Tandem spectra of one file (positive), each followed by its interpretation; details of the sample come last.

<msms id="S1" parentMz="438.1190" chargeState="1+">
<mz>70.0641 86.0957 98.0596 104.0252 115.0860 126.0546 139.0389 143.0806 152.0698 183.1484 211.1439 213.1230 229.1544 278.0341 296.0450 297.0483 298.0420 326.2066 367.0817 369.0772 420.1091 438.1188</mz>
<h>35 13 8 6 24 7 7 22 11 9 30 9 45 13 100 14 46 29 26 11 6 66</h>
<label>"C4H8N+" "C5H12N+" "C5H8NO+" "C4H7ClN+" "C5H11N2O+" "C6H8NO2+" "C7H7O3+" "C6H11N2O2+" "C8H10NO2+" "C10H19N2O+" "C11H19N2O2+" "C10H17N2O3+" "C11H21N2O3+" "C11H14Cl2NO3+ (loss of C6H12N2O3)" "C11H16Cl2NO4+ (loss of C6H10N2O2)" "" "" "" "C14H21Cl2N2O5+ (loss of C3H5NO)" "" "C17H24Cl2N3O5+ (loss of H2O)" "C17H26Cl2N3O6+ precursor"</label>
</msms>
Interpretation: Likely formula C17H25Cl2N3O6 ([M+H]+, ion C17H26Cl2N3O6+). Class: Carboxylic acids and derivatives. Observed at 3.7 min.
Candidates for C17H25Cl2N3O6 [M+H]+, with the chance of each: Bactobolin D, CC(N)C(=O)NC(C)C(=O)NC1C2CC(O)CC(O)=C2C(=O)OC1(C)C(Cl)Cl (0.48) | none of these (0.52)

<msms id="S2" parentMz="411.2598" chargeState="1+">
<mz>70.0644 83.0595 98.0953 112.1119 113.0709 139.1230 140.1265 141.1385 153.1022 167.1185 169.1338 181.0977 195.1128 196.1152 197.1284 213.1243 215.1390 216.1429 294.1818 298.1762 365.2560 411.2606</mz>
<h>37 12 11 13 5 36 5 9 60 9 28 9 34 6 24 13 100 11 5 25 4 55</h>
<label>"C4H8N+" "C4H7N2+" "C6H12N+" "C7H14N+" "C5H9N2O+" "C8H15N2+" "" "C8H17N2+" "C8H13N2O+" "" "C9H17N2O+" "" "C10H15N2O2+" "" "C10H17N2O2+" "" "C10H19N2O3+ (loss of C10H16N2O2)" "" "" "C14H24N3O4+ (loss of C6H11NO)" "" "C20H35N4O5+ precursor"</label>
</msms>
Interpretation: Likely formula C20H34N4O5 ([M+H]+, ion C20H35N4O5+). Observed at 3.9 min.

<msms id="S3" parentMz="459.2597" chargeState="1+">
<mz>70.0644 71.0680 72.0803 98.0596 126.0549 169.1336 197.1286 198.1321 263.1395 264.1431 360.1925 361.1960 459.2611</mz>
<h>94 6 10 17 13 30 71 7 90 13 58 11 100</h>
<label>"C4H8N+" "" "C4H10N+" "C5H8NO+" "C6H8NO2+" "C9H17N2O+" "C10H17N2O2+" "" "" "" "" "" "C24H35N4O5+ precursor"</label>
</msms>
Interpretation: Likely formula C24H34N4O5 ([M+H]+, ion C24H35N4O5+). Class: Polypeptides. Observed at 3.9 min.
Candidates for C24H34N4O5 [M+H]+, with the chance of each: CC(C)C(N)C(=O)N1CCCC1C(=O)N1CCCC1C(=O)NC(Cc1ccccc1)C(=O)O (in silico) (0.22) | none of these (0.78)

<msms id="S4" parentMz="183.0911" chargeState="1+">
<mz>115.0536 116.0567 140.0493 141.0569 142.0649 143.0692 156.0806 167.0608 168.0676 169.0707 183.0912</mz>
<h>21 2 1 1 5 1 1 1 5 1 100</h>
<label>"C9H7+ (loss of C3H4N2)" "" "" "" "C10H8N+ (loss of C2H3N)" "" "" "C11H7N2+ (loss of CH4)" "C11H8N2+•" "" "C12H11N2+ precursor"</label>
</msms>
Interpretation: Best structure, with high confidence: Harman, Cc1nccc2c1[nH]c1ccccc12 (C12H10N2, [M+H]+). Class: Harmala alkaloids. Observed at 3.8 min.
Candidates for C12H10N2 [M+H]+, with the chance of each: Harman, Cc1nccc2c1[nH]c1ccccc12 (0.93) | none of these (0.07)

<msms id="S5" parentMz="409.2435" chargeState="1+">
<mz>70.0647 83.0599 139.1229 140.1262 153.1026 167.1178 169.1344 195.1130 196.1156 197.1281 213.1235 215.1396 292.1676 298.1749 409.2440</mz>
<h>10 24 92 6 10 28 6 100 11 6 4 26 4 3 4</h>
<label>"C4H8N+" "C4H7N2+" "C8H15N2+" "" "C8H13N2O+" "C9H15N2O+" "" "C10H15N2O2+" "" "C10H17N2O2+" "C10H17N2O3+ (loss of C10H16N2O2)" "" "" "" "C20H33N4O5+ precursor"</label>
</msms>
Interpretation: Likely formula C20H32N4O5 ([M+H]+, ion C20H33N4O5+). Class: Carboxylic acids and derivatives. Observed at 4.0 min.
Candidates for C20H32N4O5 [M+H]+, with the chance of each: CC(C)C(NC(=O)C1CCCN1C(=O)C1CCCN1C(=O)C1CCCN1)C(=O)O (in silico) (0.07) | CC(C)C(NC(=O)C1CCCN1C(=O)C1CCCN1)C(=O)N1CCCC1C(=O)O (in silico) (0.05) | none of these (0.88)

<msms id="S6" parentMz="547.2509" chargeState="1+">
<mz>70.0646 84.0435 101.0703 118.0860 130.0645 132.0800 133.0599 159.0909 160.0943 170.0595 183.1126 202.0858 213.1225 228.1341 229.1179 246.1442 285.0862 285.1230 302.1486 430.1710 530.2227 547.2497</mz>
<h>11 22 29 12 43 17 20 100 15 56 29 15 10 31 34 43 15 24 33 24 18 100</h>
<label>"C4H8N+" "C4H6NO+" "C4H9N2O+" "C5H12NO2+" "C9H8N+" "C9H10N+" "C4H9N2O3+" "C10H11N2+" "" "C11H8NO+" "C9H15N2O2+" "C12H12NO2+" "C10H17N2O3+" "C10H18N3O3+" "C10H17N2O4+" "C10H20N3O4+" "C15H13N2O4+" "C16H17N2O3+" "C16H20N3O3+" "C20H24N5O6+ (loss of C5H11NO2)" "C25H32N5O8+ (loss of NH3)" "C25H35N6O8+ precursor"</label>
</msms>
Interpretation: Likely formula C25H34N6O8 ([M+H]+, ion C25H35N6O8+). Class: Polypeptides. Observed at 3.8 min.
Candidates for C25H34N6O8 [M+H]+, with the chance of each: CC(C)C(NC(=O)C(CCC(N)=O)NC(=O)C(CC(=O)O)NC(=O)C(N)Cc1c[nH]c2ccccc12)C(=O)O (in silico) (0.22) | none of these (0.78)

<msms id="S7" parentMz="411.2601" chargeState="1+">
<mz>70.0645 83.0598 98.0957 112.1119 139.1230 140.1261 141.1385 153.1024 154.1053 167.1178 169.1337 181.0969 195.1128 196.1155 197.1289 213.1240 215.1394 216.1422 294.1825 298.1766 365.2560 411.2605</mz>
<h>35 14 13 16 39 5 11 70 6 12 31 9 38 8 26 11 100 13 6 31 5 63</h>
<label>"C4H8N+" "C4H7N2+" "C6H12N+" "C7H14N+" "C8H15N2+" "" "C8H17N2+" "C8H13N2O+" "" "C9H15N2O+" "C9H17N2O+" "C9H13N2O2+" "C10H15N2O2+" "" "" "" "C10H19N2O3+ (loss of C10H16N2O2)" "" "" "" "" "C20H35N4O5+ precursor"</label>
</msms>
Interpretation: Likely formula C20H34N4O5 ([M+H]+, ion C20H35N4O5+). Observed at 3.9 min.

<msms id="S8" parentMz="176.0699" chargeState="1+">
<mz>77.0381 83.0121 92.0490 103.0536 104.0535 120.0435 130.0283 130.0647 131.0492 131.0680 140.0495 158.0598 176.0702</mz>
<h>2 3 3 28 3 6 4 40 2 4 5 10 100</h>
<label>"" "C4H3O2+ (loss of C6H7N)" "C6H6N+ (loss of C4H4O2)" "C8H7+ (loss of C2H3NO2)" "" "C7H6NO+ (loss of C3H4O)" "" "C9H8N+ (loss of CH2O2)" "C9H7O+ (loss of CH3NO)" "" "C10H6N+ (loss of 2 H2O)" "C10H8NO+ (loss of H2O)" "C10H10NO2+ precursor"</label>
</msms>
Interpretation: Likely formula C10H9NO2 ([M+H]+, ion C10H10NO2+). Class: Quinolines and derivatives. Observed at 3.8 min.
Candidates for C10H9NO2 [M+H]+, with the chance of each: 4-hydroxy-3-methyl-1H-quinolin-2-one, Cc1c(O)c2ccccc2[nH]c1=O (0.35) | 7-hydroxy-8-methyl-1H-quinolin-2-one, Cc1c(O)ccc2ccc(=O)[nH]c12 (0.03) | none of these (0.62)

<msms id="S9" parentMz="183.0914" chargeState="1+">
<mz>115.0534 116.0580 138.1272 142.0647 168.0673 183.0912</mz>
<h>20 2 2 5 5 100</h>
<label>"C9H7+ (loss of C3H4N2)" "" "" "C10H8N+ (loss of C2H3N)" "C11H8N2+•" "C12H11N2+ precursor"</label>
</msms>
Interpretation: Best structure, with high confidence: Harman, Cc1nccc2c1[nH]c1ccccc12 (C12H10N2, [M+H]+). Class: Harmala alkaloids. Observed at 3.8 min.
Candidates for C12H10N2 [M+H]+, with the chance of each: Harman, Cc1nccc2c1[nH]c1ccccc12 (0.92) | none of these (0.08)

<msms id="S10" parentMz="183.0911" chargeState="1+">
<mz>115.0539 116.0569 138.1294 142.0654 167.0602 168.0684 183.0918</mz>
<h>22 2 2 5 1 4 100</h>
<label>"C9H7+ (loss of C3H4N2)" "" "" "C10H8N+ (loss of C2H3N)" "C11H7N2+ (loss of CH4)" "C11H8N2+•" "C12H11N2+ precursor"</label>
</msms>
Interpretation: Best structure, with high confidence: Harman, Cc1nccc2c1[nH]c1ccccc12 (C12H10N2, [M+H]+). Class: Harmala alkaloids. Observed at 4.0 min.
Candidates for C12H10N2 [M+H]+, with the chance of each: Harman, Cc1nccc2c1[nH]c1ccccc12 (0.92) | none of these (0.08)

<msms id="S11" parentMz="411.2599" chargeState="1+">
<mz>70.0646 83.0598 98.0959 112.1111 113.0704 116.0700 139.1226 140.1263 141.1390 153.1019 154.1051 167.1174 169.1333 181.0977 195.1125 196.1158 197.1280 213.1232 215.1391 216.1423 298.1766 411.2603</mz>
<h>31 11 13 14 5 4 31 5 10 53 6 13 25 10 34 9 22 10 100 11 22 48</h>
<label>"C4H8N+" "C4H7N2+" "C6H12N+" "C7H14N+" "C5H9N2O+" "C5H10NO2+" "C8H15N2+" "" "C8H17N2+" "C8H13N2O+" "" "C9H15N2O+" "C9H17N2O+" "" "C10H15N2O2+" "" "C10H17N2O2+" "C10H17N2O3+ (loss of C10H18N2O2)" "C10H19N2O3+ (loss of C10H16N2O2)" "" "" "C20H35N4O5+ precursor"</label>
</msms>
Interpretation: Likely formula C20H34N4O5 ([M+H]+, ion C20H35N4O5+). Observed at 3.8 min.

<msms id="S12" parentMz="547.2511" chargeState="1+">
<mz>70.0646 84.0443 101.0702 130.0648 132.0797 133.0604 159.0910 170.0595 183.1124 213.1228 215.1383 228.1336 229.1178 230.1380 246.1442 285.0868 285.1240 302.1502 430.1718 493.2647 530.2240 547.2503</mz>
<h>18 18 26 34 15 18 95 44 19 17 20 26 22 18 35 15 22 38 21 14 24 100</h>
<label>"C4H8N+" "C4H6NO+" "C4H9N2O+" "C9H8N+" "C9H10N+" "C4H9N2O3+" "C10H11N2+" "C11H8NO+" "C9H15N2O2+" "C10H17N2O3+" "C10H19N2O3+" "C10H18N3O3+" "C10H17N2O4+" "C11H20NO4+" "C10H20N3O4+" "" "C19H15N3+•" "" "C20H24N5O6+ (loss of C5H11NO2)" "" "C25H32N5O8+ (loss of NH3)" "C25H35N6O8+ precursor"</label>
</msms>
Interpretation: Likely formula C25H34N6O8 ([M+H]+, ion C25H35N6O8+). Class: Polypeptides. Observed at 3.7 min.
Candidates for C25H34N6O8 [M+H]+, with the chance of each: CC(C)C(NC(=O)C(CCC(N)=O)NC(=O)C(CC(=O)O)NC(=O)C(N)Cc1c[nH]c2ccccc12)C(=O)O (in silico) (0.22) | none of these (0.78)

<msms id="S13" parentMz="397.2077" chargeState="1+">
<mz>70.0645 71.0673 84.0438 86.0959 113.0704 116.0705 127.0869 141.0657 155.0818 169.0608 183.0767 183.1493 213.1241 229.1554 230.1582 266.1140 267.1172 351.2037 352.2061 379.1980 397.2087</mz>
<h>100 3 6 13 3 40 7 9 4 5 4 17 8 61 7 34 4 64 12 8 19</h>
<label>"C4H8N+" "" "C4H6NO+" "C5H12N+" "" "C5H10NO2+" "C6H11N2O+" "C6H9N2O2+" "" "C7H9N2O3+" "" "C10H19N2O+" "" "" "" "" "" "" "" "C18H27N4O5+ (loss of H2O)" "C18H29N4O6+ precursor"</label>
</msms>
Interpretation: Likely formula C18H28N4O6 ([M+H]+, ion C18H29N4O6+). Class: Polypeptides. Observed at 3.9 min.
Candidates for C18H28N4O6 [M+H]+, with the chance of each: CCC(C)C(NC(=O)C1CCCN1C(=O)CNC(=O)C1CCC(=O)N1)C(=O)O (in silico) (0.07) | CC(C)CC(NC(=O)C1CCCN1C(=O)CNC(=O)C1CCC(=O)N1)C(=O)O (in silico) (0.05) | none of these (0.88)

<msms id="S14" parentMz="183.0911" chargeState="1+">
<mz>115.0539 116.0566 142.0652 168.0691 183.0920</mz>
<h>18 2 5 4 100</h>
<label>"C9H7+ (loss of C3H4N2)" "" "C10H8N+ (loss of C2H3N)" "" "C12H11N2+ precursor"</label>
</msms>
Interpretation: Best structure, with high confidence: Harman, Cc1nccc2c1[nH]c1ccccc12 (C12H10N2, [M+H]+). Class: Harmala alkaloids. Observed at 4.0 min.
Candidates for C12H10N2 [M+H]+, with the chance of each: Harman, Cc1nccc2c1[nH]c1ccccc12 (0.93) | none of these (0.07)

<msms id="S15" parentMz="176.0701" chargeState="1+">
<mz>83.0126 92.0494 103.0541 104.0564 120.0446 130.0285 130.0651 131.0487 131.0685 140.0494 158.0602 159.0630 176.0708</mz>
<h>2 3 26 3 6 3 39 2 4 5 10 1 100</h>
<label>"C4H3O2+ (loss of C6H7N)" "C6H6N+ (loss of C4H4O2)" "C8H7+ (loss of C2H3NO2)" "" "C7H6NO+ (loss of C3H4O)" "" "C9H8N+ (loss of CH2O2)" "C9H7O+ (loss of CH3NO)" "" "C10H6N+ (loss of 2 H2O)" "C10H8NO+ (loss of H2O)" "" "C10H10NO2+ precursor"</label>
</msms>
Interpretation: Likely formula C10H9NO2 ([M+H]+, ion C10H10NO2+). Class: Quinolines and derivatives. Observed at 4.0 min.
Candidates for C10H9NO2 [M+H]+, with the chance of each: 4-hydroxy-3-methyl-1H-quinolin-2-one, Cc1c(O)c2ccccc2[nH]c1=O (0.35) | 7-hydroxy-8-methyl-1H-quinolin-2-one, Cc1c(O)ccc2ccc(=O)[nH]c12 (0.03) | none of these (0.62)

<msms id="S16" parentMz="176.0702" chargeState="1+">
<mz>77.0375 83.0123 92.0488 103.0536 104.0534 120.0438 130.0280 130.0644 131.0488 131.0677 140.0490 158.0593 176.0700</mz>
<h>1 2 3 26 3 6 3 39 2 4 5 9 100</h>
<label>"" "C4H3O2+ (loss of C6H7N)" "C6H6N+ (loss of C4H4O2)" "C8H7+ (loss of C2H3NO2)" "" "C7H6NO+ (loss of C3H4O)" "" "C9H8N+ (loss of CH2O2)" "C9H7O+ (loss of CH3NO)" "" "C10H6N+ (loss of 2 H2O)" "C10H8NO+ (loss of H2O)" "C10H10NO2+ precursor"</label>
</msms>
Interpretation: Likely formula C10H9NO2 ([M+H]+, ion C10H10NO2+). Class: Quinolines and derivatives. Observed at 3.8 min.
Candidates for C10H9NO2 [M+H]+, with the chance of each: 4-hydroxy-3-methyl-1H-quinolin-2-one, Cc1c(O)c2ccccc2[nH]c1=O (0.35) | 7-hydroxy-8-methyl-1H-quinolin-2-one, Cc1c(O)ccc2ccc(=O)[nH]c12 (0.03) | none of these (0.62)

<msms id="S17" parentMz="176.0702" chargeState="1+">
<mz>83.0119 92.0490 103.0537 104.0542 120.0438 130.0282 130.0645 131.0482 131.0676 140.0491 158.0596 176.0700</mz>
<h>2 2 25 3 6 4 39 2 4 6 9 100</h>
<label>"C4H3O2+ (loss of C6H7N)" "C6H6N+ (loss of C4H4O2)" "C8H7+ (loss of C2H3NO2)" "" "C7H6NO+ (loss of C3H4O)" "" "C9H8N+ (loss of CH2O2)" "C9H7O+ (loss of CH3NO)" "" "C10H6N+ (loss of 2 H2O)" "C10H8NO+ (loss of H2O)" "C10H10NO2+ precursor"</label>
</msms>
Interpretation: Likely formula C10H9NO2 ([M+H]+, ion C10H10NO2+). Class: Quinolines and derivatives. Observed at 3.8 min.
Candidates for C10H9NO2 [M+H]+, with the chance of each: 4-hydroxy-3-methyl-1H-quinolin-2-one, Cc1c(O)c2ccccc2[nH]c1=O (0.35) | 7-hydroxy-8-methyl-1H-quinolin-2-one, Cc1c(O)ccc2ccc(=O)[nH]c12 (0.03) | none of these (0.62)

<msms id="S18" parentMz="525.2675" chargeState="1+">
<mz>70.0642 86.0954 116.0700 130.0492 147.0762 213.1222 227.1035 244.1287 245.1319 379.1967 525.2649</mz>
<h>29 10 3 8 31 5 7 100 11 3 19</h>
<label>"C4H8N+" "C5H12N+" "" "C5H8NO3+" "C5H11N2O3+" "C10H17N2O3+" "C11H11N6+" "C10H18N3O4+" "" "" "C23H37N6O8+ precursor"</label>
</msms>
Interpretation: Likely formula C23H36N6O8 ([M+H]+, ion C23H37N6O8+). Class: Polypeptides. Observed at 3.8 min.
Candidates for C23H36N6O8 [M+H]+, with the chance of each: CC(C)CC(NC(=O)CNC(=O)C1CCC(=O)N1)C(=O)N1CCCC1C(=O)NC(CCC(N)=O)C(=O)O (in silico) (0.09) | CCC(C)C(NC(=O)CNC(=O)C1CCC(=O)N1)C(=O)N1CCCC1C(=O)NC(CCC(N)=O)C(=O)O (in silico) (0.04) | none of these (0.87)

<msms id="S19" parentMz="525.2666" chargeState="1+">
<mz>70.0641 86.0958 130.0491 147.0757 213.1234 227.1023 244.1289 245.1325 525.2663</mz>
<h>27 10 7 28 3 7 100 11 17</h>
<label>"C4H8N+" "C5H12N+" "C5H8NO3+" "C5H11N2O3+" "" "" "C10H18N3O4+" "" "C23H37N6O8+ precursor"</label>
</msms>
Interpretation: Composition C23H37N6O8+; not identified further. Class: Polypeptides. Observed at 3.8 min.

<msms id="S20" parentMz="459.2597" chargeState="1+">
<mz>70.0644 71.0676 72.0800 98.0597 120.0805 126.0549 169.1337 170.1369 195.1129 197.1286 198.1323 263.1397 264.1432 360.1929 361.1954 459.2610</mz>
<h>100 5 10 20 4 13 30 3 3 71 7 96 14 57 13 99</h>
<label>"C4H8N+" "" "C4H10N+" "C5H8NO+" "" "C6H8NO2+" "C9H17N2O+" "" "" "C10H17N2O2+" "" "" "" "" "" "C24H35N4O5+ precursor"</label>
</msms>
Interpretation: Likely formula C24H34N4O5 ([M+H]+, ion C24H35N4O5+). Class: Polypeptides. Observed at 3.9 min.
Candidates for C24H34N4O5 [M+H]+, with the chance of each: CC(C)C(N)C(=O)N1CCCC1C(=O)N1CCCC1C(=O)NC(Cc1ccccc1)C(=O)O (in silico) (0.22) | none of these (0.78)

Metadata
Organism or sample type: Burkholderia thailandensis
Mass spectrometer: impact II
Study design: Reference dataset of bacterial culture extracts contributed to the microbeMASST library. It includes Burkholderia thailandensis isolates grown in culture and Vibrio coralliilyticus and Pseudoalteromonas strains isolated from coral. Culture medium blanks are included.
Sample: extract: ethyl acetate (100%); material: bacterial culture extract
